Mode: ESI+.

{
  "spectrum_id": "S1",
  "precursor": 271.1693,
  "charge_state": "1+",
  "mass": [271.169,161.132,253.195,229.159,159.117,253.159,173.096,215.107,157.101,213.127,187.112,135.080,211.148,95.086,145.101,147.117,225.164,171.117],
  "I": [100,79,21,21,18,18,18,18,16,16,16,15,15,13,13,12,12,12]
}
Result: Ion formula C18H23O2+; adduct and structure open. Retention 288 s.
Peak assignments: 95.086: C7H11+; 135.080: C9H11O+; 157.101: C12H13+; 159.117: C12H15+; 161.132: C12H17+; 171.117: C13H15+; 173.096: C12H13O+ (C6H10O lost); 187.112: C13H15O+ (C5H8O lost); 211.148: C16H19+ (C2H4O2 lost); 213.127: C15H17O+ (C3H6O lost); 215.107: C14H15O2+ (C4H8 lost); 225.164: C17H21+ (CH2O2 lost); 229.159: C16H21O+ (C2H2O lost); 253.159: C18H21O+ (H2O lost); 271.169: C18H23O2+ (precursor)

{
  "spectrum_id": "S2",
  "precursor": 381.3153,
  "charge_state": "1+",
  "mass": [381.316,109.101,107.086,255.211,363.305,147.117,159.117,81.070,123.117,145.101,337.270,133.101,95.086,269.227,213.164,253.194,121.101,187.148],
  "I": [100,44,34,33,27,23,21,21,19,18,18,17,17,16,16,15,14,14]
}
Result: Ion formula C27H41O+; adduct and structure open. Retention 284 s.
Peak assignments: 81.070: C6H9+; 95.086: C7H11+; 107.086: C8H11+; 109.101: C8H13+; 123.117: C9H15+; 159.117: C12H15+; 187.148: C14H19+; 213.164: C16H21+; 253.194: C19H25+; 255.211: C19H27+; 269.227: C20H29+; 363.305: C27H39+ (H2O lost); 381.316: C27H41O+ (precursor)

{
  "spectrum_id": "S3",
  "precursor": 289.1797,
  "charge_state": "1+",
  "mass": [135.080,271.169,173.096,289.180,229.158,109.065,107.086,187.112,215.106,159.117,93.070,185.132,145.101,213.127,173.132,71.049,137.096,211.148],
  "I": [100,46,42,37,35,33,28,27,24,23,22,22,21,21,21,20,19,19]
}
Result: Ion formula C18H25O3+; adduct and structure open. Retention 287 s.
Peak assignments: 71.049: C4H7O+; 93.070: C7H9+; 107.086: C8H11+; 109.065: C7H9O+; 135.080: C9H11O+; 137.096: C9H13O+; 159.117: C12H15+; 173.096: C12H13O+; 173.132: C13H17+; 185.132: C14H17+; 187.112: C13H15O+; 211.148: C16H19+ (C2H6O3 lost); 213.127: C15H17O+ (C3H8O2 lost); 215.106: C14H15O2+ (C4H10O lost); 229.158: C16H21O+ (C2H4O2 lost); 271.169: C18H23O2+ (H2O lost); 289.180: C18H25O3+ (precursor)

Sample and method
Source given for the study: environmental samples
Acquired on: Q Exactive
Run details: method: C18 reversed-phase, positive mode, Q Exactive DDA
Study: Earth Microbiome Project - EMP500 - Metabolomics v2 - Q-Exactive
